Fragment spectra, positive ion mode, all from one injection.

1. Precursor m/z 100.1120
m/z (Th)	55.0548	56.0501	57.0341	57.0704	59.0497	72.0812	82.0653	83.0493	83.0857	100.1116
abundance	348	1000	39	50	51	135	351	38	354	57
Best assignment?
Likely formula C6H13N ([M+H]+, ion C6H14N+). Elutes at 5.2 min. CE 30.
Candidates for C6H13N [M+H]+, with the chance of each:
Cyclohexylamine, NC1CCCCC1 (44%)
none of these (56%)
Annotated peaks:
55.0548 C4H7+ (loss of C2H7N)
56.0501 C3H6N+ (loss of C3H8)
57.0704 C4H9+ (loss of C2H5N)
72.0812 C4H10N+ (loss of C2H4)
83.0857 C6H11+ (loss of NH3)
100.1116 precursor

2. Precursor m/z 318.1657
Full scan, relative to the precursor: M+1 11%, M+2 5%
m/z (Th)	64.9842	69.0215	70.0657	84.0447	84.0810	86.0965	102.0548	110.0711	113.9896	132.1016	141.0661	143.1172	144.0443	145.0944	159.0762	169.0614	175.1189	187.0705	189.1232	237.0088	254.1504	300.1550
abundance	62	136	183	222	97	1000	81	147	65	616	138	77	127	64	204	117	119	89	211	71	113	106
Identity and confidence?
Likely formula C13H23N3O6 ([M+H]+, ion C13H24N3O6+). Likely class: Carboxylic acids and derivatives. Elutes at 4.5 min. CE 30.
Candidates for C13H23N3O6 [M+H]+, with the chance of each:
Glu-Gly-Leu, CC(C)CC(NC(=O)CNC(=O)C(N)CCC(=O)O)C(=O)O (16%)
Glu-Gly-Ile, CCC(C)C(NC(=O)CNC(=O)C(N)CCC(=O)O)C(=O)O (8%)
none of these (76%)
Annotated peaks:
70.0657 C4H8N+
84.0447 C4H6NO+
84.0810 C5H10N+
86.0965 C5H12N+
102.0548 C4H8NO2+
110.0711 C5H8N3+
132.1016 C6H14NO2+ (loss of C7H10N2O4)
141.0661 C6H9N2O2+ (loss of C7H15NO4)
143.1172 C7H15N2O+ (loss of C6H9NO5)
144.0443 C9H6NO+ (loss of C4H18N2O5)
159.0762 C6H11N2O3+ (loss of C7H13NO3)
169.0614 C7H9N2O3+ (loss of C6H15NO3)
187.0705 C7H11N2O4+ (loss of C6H13NO2)
189.1232 C8H17N2O3+ (loss of C5H7NO3)
254.1504 C12H20N3O3+ (loss of CH2O2 + H2O)
300.1550 C13H22N3O5+ (loss of H2O)

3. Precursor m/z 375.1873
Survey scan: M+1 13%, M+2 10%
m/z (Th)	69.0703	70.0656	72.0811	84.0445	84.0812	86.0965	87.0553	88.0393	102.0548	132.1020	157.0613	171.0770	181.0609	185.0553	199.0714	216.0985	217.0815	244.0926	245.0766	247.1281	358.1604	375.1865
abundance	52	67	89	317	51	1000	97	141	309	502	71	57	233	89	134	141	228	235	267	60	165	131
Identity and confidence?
Composition C15H27N4O7+; not identified further. Elutes at 4.4 min. CE 30.
Annotated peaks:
69.0703 C5H9+
70.0656 C4H8N+
72.0811 C4H10N+
84.0445 C4H6NO+
84.0812 C5H10N+
86.0965 C5H12N+
87.0553 C3H7N2O+
88.0393 C3H6NO2+
102.0548 C4H8NO2+
132.1020 C6H14NO2+
157.0613 C6H9N2O3+
171.0770 C7H11N2O3+
181.0609 C8H9N2O3+ (loss of C7H18N2O4)
185.0553 C7H9N2O4+ (loss of C8H18N2O3)
199.0714 C8H11N2O4+ (loss of C7H16N2O3)
216.0985 C8H14N3O4+ (loss of C7H13NO3)
217.0815 C8H13N2O5+ (loss of C7H14N2O2)
244.0926 C9H14N3O5+ (loss of C6H13NO2)
245.0766 C9H13N2O6+ (loss of C6H14N2O)
247.1281 C10H19N2O5+ (loss of C5H8N2O2)
358.1604 C15H24N3O7+ (loss of NH3)
375.1865 precursor

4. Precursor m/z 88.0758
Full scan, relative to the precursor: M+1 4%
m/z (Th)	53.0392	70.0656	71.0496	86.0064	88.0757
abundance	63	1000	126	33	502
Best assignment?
Likely formula C4H9NO ([M+H]+, ion C4H10NO+). Elutes at 4.9 min. CE 30.
Candidates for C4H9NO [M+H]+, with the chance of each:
3-iminobutan-2-ol, CC(=N)C(C)O (13%)
4-iminobutan-2-ol, CC(O)CC=N (8%)
4-iminobutan-1-ol, N=CCCCO (5%)
none of these (74%)
Annotated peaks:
53.0392 C4H5+ (loss of H2O + NH3)
70.0656 C4H8N+ (loss of H2O)
71.0496 C4H7O+ (loss of NH3)
88.0757 precursor

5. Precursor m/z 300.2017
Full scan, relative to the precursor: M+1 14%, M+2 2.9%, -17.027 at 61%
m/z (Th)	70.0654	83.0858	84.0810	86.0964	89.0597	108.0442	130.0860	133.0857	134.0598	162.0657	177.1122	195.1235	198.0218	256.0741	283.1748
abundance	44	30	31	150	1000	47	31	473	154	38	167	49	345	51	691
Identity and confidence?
Best structure, with high confidence: Hexaethylene glycol, OCCOCCOCCOCCOCCOCCO (C12H26O7, [M+NH4]+). Likely class: Organooxygen compounds. Elutes at 4.8 min. CE 30.
Candidates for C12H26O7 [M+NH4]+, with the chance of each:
Hexaethylene glycol, OCCOCCOCCOCCOCCOCCO (94%)
none of these (6%)
Annotated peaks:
89.0597 C4H9O2+ (piece *CCOCCO)
133.0857 C6H13O3+ (piece *CCOCCOCCO)
195.1235 C8H19O5+ (piece *OCCOCCOCCOCCO)
283.1748 C12H27O7+ (loss of NH3)

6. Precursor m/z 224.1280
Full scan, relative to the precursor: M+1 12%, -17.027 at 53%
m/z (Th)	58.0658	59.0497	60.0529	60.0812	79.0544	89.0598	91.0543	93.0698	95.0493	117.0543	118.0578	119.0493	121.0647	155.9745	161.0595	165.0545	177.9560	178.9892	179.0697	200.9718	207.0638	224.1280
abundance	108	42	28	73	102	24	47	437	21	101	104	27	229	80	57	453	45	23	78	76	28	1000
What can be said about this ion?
Composition C12H18NO3+; not identified further. Elutes at 5.0 min. CE 30.
Annotated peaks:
58.0658 C3H8N+ (loss of C9H10O3)
59.0497 C3H7O+ (loss of C9H11NO2)
60.0812 C3H10N+ (loss of C9H8O3)
79.0544 C6H7+ (loss of C6H11NO3)
91.0543 C7H7+ (loss of C5H11NO3)
93.0698 C7H9+ (loss of C5H9NO3)
95.0493 C6H7O+ (loss of C6H11NO2)
117.0543 C5H9O3+ (loss of C7H9N)
119.0493 C8H7O+ (loss of C4H11NO2)
121.0647 C8H9O+ (loss of C4H9NO2)
161.0595 C10H9O2+ (loss of C2H9NO)
165.0545 C9H9O3+ (loss of C3H9N)
179.0697 C10H11O3+ (loss of C2H7N)
224.1280 precursor

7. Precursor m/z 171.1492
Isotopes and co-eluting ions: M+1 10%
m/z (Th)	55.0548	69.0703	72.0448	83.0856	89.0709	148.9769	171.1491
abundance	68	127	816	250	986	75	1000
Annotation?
Likely formula C9H18N2O ([M+H]+, ion C9H19N2O+). Elutes at 5.1 min. CE 30.
Candidates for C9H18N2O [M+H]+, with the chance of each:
3-Cyclohexyl-1,1-dimethylurea, CN(C)C(=O)NC1CCCCC1 (28%)
none of these (72%)
Annotated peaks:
55.0548 C4H7+ (loss of C5H12N2O)
69.0703 C5H9+ (loss of C4H10N2O)
72.0448 C3H6NO+ (loss of C6H13N)
83.0856 C6H11+ (loss of C3H8N2O)
89.0709 C3H9N2O+ (loss of C6H10)
171.1491 precursor

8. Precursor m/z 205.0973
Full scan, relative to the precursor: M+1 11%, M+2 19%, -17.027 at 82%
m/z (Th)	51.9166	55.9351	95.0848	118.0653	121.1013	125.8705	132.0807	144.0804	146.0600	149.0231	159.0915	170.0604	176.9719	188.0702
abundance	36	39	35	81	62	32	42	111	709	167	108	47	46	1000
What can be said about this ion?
Level 2: Tryptophan | C11H12N2O2 | [M+H]+ | NC(Cc1c[nH]c2ccccc12)C(=O)O The isomer O=C(O)CNCc1c[nH]c2ccccc12 fits about as well. (Indoles and derivatives). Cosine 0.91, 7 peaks. Elutes at 4.8 min. CE 30.
Annotated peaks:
118.0653 C8H8N+ (loss of C3H5NO2)
132.0807 C9H10N+ (loss of C2H3NO2)
144.0804 C10H10N+ (loss of CH3NO2)
146.0600 C9H8NO+ (loss of C2H5NO)
159.0915 C10H11N2+ (loss of CH2O2)
170.0604 C11H8NO+ (loss of H2O + NH3)
188.0702 C11H10NO2+ (loss of NH3)

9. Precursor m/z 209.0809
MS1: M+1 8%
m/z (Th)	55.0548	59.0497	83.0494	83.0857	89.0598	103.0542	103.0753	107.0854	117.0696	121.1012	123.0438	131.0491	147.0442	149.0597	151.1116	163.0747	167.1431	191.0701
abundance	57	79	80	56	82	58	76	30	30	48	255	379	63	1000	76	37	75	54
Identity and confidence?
Composition C11H13O4+; not identified further. May be an in-source fragment. Elutes at 4.9 min. CE 30.
Annotated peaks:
55.0548 C4H7+ (loss of C7H6O4)
59.0497 C3H7O+ (loss of C8H6O3)
83.0494 C5H7O+ (loss of C6H6O3)
89.0598 C4H9O2+ (loss of C7H4O2)
103.0542 C8H7+ (loss of C3H6O4)
121.1012 C9H13+ (loss of C2O4)
123.0438 C7H7O2+ (loss of C4H6O2)
131.0491 C9H7O+ (loss of C2H6O3)
147.0442 C9H7O2+ (loss of C2H6O2)
149.0597 C9H9O2+ (loss of C2H4O2)
191.0701 C11H11O3+ (loss of H2O)

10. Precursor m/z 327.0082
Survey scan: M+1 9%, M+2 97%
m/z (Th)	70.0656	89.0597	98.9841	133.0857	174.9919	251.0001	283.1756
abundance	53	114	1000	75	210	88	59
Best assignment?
Composition C9H19Cl3O4P+; not identified further. Likely class: Organic phosphoric acids and derivatives. Elutes at 4.6 min. CE 30.
Candidates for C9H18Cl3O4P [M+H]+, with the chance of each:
Tris(1-chloro-2-propyl)phosphate, CC(CCl)OP(=O)(OC(C)CCl)OC(C)CCl (28%)
bis(1-chloropropan-2-yl) 2-chloropropyl phosphate, CC(Cl)COP(=O)(OC(C)CCl)OC(C)CCl (5%)
Tris(2-chloropropyl) phosphate, CC(Cl)COP(=O)(OCC(C)Cl)OCC(C)Cl (4%)
none of these (63%)

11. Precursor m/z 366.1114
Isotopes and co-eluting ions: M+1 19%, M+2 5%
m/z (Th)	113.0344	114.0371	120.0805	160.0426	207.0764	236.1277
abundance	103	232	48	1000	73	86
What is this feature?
Likely formula C16H19N3O5S ([M+H]+, ion C16H20N3O5S+). Likely class: Peptidomimetics. Elutes at 5.0 min. CE 30.
Candidates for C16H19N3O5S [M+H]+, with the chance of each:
amoxicillin diketopiperazine, CC1(C)SC(C2NC(=O)C(c3ccc(O)cc3)NC2=O)NC1C(=O)O (18%)
none of these (82%)
Annotated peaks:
113.0344 C4H5N2O2+
114.0371 C5H8NS+
120.0805 C8H10N+
160.0426 C6H10NO2S+
207.0764 C10H11N2O3+ (loss of C6H9NO2S)
236.1277 C13H18NO3+ (loss of C3H2N2O2S)

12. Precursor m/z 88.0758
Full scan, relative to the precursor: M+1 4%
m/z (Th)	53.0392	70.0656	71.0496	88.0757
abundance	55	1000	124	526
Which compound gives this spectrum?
Likely formula C4H9NO ([M+H]+, ion C4H10NO+). Elutes at 4.6 min. CE 30.
Candidates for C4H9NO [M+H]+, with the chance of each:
3-iminobutan-2-ol, CC(=N)C(C)O (13%)
4-iminobutan-2-ol, CC(O)CC=N (8%)
4-iminobutan-1-ol, N=CCCCO (5%)
none of these (74%)
Annotated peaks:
53.0392 C4H5+ (loss of H2O + NH3)
70.0656 C4H8N+ (loss of H2O)
71.0496 C4H7O+ (loss of NH3)
88.0757 precursor

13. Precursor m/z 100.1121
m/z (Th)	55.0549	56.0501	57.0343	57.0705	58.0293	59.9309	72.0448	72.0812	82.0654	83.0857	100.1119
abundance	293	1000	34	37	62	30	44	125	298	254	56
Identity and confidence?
Likely formula C6H13N ([M+H]+, ion C6H14N+). Elutes at 4.7 min. CE 30.
Candidates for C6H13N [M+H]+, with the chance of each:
Cyclohexylamine, NC1CCCCC1 (44%)
none of these (56%)
Annotated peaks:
55.0549 C4H7+ (loss of C2H7N)
56.0501 C3H6N+ (loss of C3H8)
72.0812 C4H10N+ (loss of C2H4)
83.0857 C6H11+ (loss of NH3)
100.1119 precursor

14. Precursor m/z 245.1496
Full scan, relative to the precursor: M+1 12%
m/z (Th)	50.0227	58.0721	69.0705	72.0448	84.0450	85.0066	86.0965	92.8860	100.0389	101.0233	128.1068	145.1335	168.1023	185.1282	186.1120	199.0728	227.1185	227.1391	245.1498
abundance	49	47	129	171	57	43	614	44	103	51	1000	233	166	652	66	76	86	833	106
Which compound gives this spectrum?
Likely formula C11H20N2O4 ([M+H]+, ion C11H21N2O4+). Likely class: Fatty Acyls. Elutes at 4.4 min. CE 30.
Candidates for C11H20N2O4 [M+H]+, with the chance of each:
CC(=O)NCCCCCNC(=O)CCC(=O)O (in silico) (22%)
none of these (78%)
Annotated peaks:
69.0705 C5H9+ (loss of C6H12N2O4)
72.0448 C3H6NO+ (loss of C8H15NO3)
84.0450 C4H6NO+ (loss of C7H15NO3)
86.0965 C5H12N+ (loss of C6H9NO4)
100.0389 C4H6NO2+ (loss of C7H15NO2)
101.0233 C4H5O3+ (loss of C7H16N2O)
128.1068 C7H14NO+ (loss of C4H7NO3)
145.1335 C7H17N2O+ (loss of C4H4O3)
168.1023 C9H14NO2+ (loss of C2H7NO2)
185.1282 C9H17N2O2+ (loss of C2H4O2)
186.1120 C9H16NO3+ (loss of C2H5NO)
227.1391 C11H19N2O3+ (loss of H2O)
245.1498 precursor

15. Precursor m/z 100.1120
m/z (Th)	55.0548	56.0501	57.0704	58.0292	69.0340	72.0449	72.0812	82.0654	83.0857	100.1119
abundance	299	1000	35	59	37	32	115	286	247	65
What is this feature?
Likely formula C6H13N ([M+H]+, ion C6H14N+). Elutes at 4.4 min. CE 30.
Candidates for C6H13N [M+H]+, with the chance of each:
Cyclohexylamine, NC1CCCCC1 (44%)
none of these (56%)
Annotated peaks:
55.0548 C4H7+ (loss of C2H7N)
56.0501 C3H6N+ (loss of C3H8)
72.0812 C4H10N+ (loss of C2H4)
83.0857 C6H11+ (loss of NH3)
100.1119 precursor

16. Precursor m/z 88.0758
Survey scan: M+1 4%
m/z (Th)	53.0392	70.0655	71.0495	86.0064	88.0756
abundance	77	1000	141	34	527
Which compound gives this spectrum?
Composition C4H10NO+; not identified further. May be an in-source fragment. Elutes at 5.1 min. CE 30.
Annotated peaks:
53.0392 C4H5+ (loss of H2O + NH3)
70.0655 C4H8N+ (loss of H2O)
71.0495 C4H7O+ (loss of NH3)
88.0756 precursor

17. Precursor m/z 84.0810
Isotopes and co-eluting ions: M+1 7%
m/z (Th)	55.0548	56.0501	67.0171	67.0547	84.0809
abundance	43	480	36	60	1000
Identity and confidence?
Composition C5H10N+; not identified further. Elutes at 4.8 min. CE 30.
Candidates, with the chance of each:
Prolinol, OCC1CCCN1 as [M+H-H2O]+ (11%)
piperidin-3-ol, OC1CCCNC1 as [M+H-H2O]+ (10%)
Tetrahydropyridine, C1=CNCCC1 as [M+H]+ (5%)
none of these (74%)
Annotated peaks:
55.0548 C4H7+ (loss of CH3N)
56.0501 C3H6N+ (loss of C2H4)
67.0547 C5H7+ (loss of NH3)
84.0809 precursor

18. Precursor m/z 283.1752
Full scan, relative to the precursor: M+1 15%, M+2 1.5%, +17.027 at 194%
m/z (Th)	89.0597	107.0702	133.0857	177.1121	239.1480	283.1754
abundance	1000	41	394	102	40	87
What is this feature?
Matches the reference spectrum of Hexaethylene glycol. Formula C12H26O7, ion [M+H]+, structure OCCOCCOCCOCCOCCOCCO. Stereochemistry is not determined. Belongs to Organic oxygen compounds / Organooxygen compounds. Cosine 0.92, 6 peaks. Elutes at 4.8 min. CE 30.
Annotated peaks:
89.0597 C4H9O2+ (piece *CCOCCO)
133.0857 C6H13O3+ (piece *CCOCCOCCO)
177.1121 C8H17O4+ (piece *CCOCCOCCOCCO)
239.1480 C10H23O6+ (loss of C2H4O)
283.1754 precursor

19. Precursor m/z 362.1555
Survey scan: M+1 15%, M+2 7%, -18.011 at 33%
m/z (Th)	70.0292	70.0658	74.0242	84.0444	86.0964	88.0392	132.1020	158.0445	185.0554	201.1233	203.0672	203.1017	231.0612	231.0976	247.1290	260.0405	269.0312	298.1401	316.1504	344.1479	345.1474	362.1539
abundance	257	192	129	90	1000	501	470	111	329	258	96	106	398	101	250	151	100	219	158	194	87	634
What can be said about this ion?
Likely formula C14H23N3O8 ([M+H]+, ion C14H24N3O8+). Elutes at 4.7 min. CE 30.
Candidates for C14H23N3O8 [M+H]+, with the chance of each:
Asp-Asp-Ile, CCC(C)C(NC(=O)C(CC(=O)O)NC(=O)C(N)CC(=O)O)C(=O)O (12%)
Asp-Asp-Leu, CC(C)CC(NC(=O)C(CC(=O)O)NC(=O)C(N)CC(=O)O)C(=O)O (11%)
none of these (77%)
Annotated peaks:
70.0292 C3H4NO+
70.0658 C4H8N+
74.0242 C2H4NO2+
84.0444 C4H6NO+
86.0964 C5H12N+
88.0392 C3H6NO2+
132.1020 C6H14NO2+
158.0445 C6H8NO4+
185.0554 C7H9N2O4+ (loss of C7H15NO4)
201.1233 C9H17N2O3+ (loss of C5H7NO5)
203.1017 C8H15N2O4+ (loss of C6H9NO4)
231.0612 C8H11N2O6+ (loss of C6H13NO2)
231.0976 C9H15N2O5+ (loss of C5H9NO3)
247.1290 C10H19N2O5+ (loss of C4H5NO3)
260.0405 C9H10NO8+ (loss of C5H14N2)
298.1401 C13H20N3O5+ (loss of CH2O2 + H2O)
316.1504 C13H22N3O6+ (loss of CH2O2)
362.1539 precursor

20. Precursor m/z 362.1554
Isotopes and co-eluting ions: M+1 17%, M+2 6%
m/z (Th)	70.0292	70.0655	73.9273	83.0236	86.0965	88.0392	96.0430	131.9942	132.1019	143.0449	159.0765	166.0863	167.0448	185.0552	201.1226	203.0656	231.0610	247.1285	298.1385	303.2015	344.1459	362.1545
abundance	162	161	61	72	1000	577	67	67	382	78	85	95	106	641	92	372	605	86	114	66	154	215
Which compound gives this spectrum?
Likely formula C14H23N3O8 ([M+H]+, ion C14H24N3O8+). Likely class: Polypeptides. Elutes at 5.0 min. CE 30.
Candidates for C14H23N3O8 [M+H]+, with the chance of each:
Asp-Asp-Leu, CC(C)CC(NC(=O)C(CC(=O)O)NC(=O)C(N)CC(=O)O)C(=O)O (7%)
Asp-Asp-Ile, CCC(C)C(NC(=O)C(CC(=O)O)NC(=O)C(N)CC(=O)O)C(=O)O (7%)
none of these (86%)
Annotated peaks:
70.0292 C3H4NO+
70.0655 C4H8N+
83.0236 C3H3N2O+
86.0965 C5H12N+
88.0392 C3H6NO2+
132.1019 C6H14NO2+
143.0449 C5H7N2O3+
159.0765 C6H11N2O3+
166.0863 C9H12NO2+ (loss of C5H12N2O6)
167.0448 C7H7N2O3+ (loss of C7H17NO5)
185.0552 C7H9N2O4+ (loss of C7H15NO4)
201.1226 C9H17N2O3+ (loss of C5H7NO5)
203.0656 C7H11N2O5+ (loss of C7H13NO3)
231.0610 C8H11N2O6+ (loss of C6H13NO2)
247.1285 C10H19N2O5+ (loss of C4H5NO3)
298.1385 C13H20N3O5+ (loss of CH2O2 + H2O)
344.1459 C14H22N3O7+ (loss of H2O)
362.1545 precursor

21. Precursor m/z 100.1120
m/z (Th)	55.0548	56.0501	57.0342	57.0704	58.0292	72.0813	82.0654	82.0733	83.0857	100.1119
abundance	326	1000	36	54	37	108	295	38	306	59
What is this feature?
Likely formula C6H13N ([M+H]+, ion C6H14N+). Elutes at 4.9 min. CE 30.
Candidates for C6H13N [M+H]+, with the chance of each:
Cyclohexylamine, NC1CCCCC1 (44%)
none of these (56%)
Annotated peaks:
55.0548 C4H7+ (loss of C2H7N)
56.0501 C3H6N+ (loss of C3H8)
57.0704 C4H9+ (loss of C2H5N)
72.0813 C4H10N+ (loss of C2H4)
83.0857 C6H11+ (loss of NH3)
100.1119 precursor

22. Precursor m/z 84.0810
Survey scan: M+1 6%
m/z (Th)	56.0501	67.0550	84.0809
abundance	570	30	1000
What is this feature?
Composition C5H10N+; not identified further. Elutes at 4.6 min. CE 30.
Candidates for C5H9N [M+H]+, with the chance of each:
Pentanenitrile, CCCCC#N (23%)
2-methyl-3-methylideneazetidine, C=C1CNC1C (4%)
none of these (73%)
Annotated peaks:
56.0501 C3H6N+ (loss of C2H4)
67.0550 C5H7+ (loss of NH3)
84.0809 precursor

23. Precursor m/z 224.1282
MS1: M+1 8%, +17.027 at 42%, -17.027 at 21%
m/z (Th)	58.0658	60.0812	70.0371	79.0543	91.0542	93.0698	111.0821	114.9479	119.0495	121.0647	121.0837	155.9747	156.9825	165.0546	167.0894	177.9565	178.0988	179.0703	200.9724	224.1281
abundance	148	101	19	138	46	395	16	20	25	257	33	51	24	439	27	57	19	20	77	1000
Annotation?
Composition C12H18NO3+; not identified further. Elutes at 4.4 min. CE 30.
Annotated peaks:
58.0658 C3H8N+ (loss of C9H10O3)
60.0812 C3H10N+ (loss of C9H8O3)
79.0543 C6H7+ (loss of C6H11NO3)
91.0542 C7H7+ (loss of C5H11NO3)
93.0698 C7H9+ (loss of C5H9NO3)
119.0495 C8H7O+ (loss of C4H11NO2)
121.0647 C8H9O+ (loss of C4H9NO2)
165.0546 C9H9O3+ (loss of C3H9N)
179.0703 C10H11O3+ (loss of C2H7N)
224.1281 precursor

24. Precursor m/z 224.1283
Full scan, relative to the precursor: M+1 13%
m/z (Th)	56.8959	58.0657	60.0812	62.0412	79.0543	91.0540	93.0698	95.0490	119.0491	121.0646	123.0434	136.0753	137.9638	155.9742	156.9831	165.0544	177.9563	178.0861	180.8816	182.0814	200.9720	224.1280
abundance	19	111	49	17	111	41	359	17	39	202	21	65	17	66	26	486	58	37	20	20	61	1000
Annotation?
Composition C12H18NO3+; not identified further. Elutes at 4.7 min. CE 30.
Annotated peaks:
58.0657 C3H8N+ (loss of C9H10O3)
60.0812 C3H10N+ (loss of C9H8O3)
79.0543 C6H7+ (loss of C6H11NO3)
91.0540 C7H7+ (loss of C5H11NO3)
93.0698 C7H9+ (loss of C5H9NO3)
119.0491 C8H7O+ (loss of C4H11NO2)
121.0646 C8H9O+ (loss of C4H9NO2)
123.0434 C7H7O2+ (loss of C5H11NO)
136.0753 C8H10NO+ (loss of C4H8O2)
165.0544 C9H9O3+ (loss of C3H9N)
178.0861 C10H12NO2+ (loss of C2H6O)
182.0814 C9H12NO3+ (loss of C3H6)
224.1280 precursor

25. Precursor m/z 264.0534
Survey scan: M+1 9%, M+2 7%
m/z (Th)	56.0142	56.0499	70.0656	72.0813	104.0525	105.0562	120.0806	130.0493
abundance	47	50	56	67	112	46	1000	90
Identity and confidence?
C9H14NO6S+ fits the precursor and fragments; [M+H]+ of C9H13NO6S. Structure not assigned. Elutes at 5.2 min. CE 30.
Annotated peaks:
56.0499 C3H6N+
70.0656 C4H8N+ (loss of C5H6O6S)
72.0813 C4H10N+ (loss of C5H4O6S)
104.0525 C4H10NS+ (loss of C5H4O6)
120.0806 C8H10N+ (loss of CH4O6S)
130.0493 C5H8NO3+ (loss of C4H6O3S)

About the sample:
MS platform: Thermo Scientific Q Exactive Plus
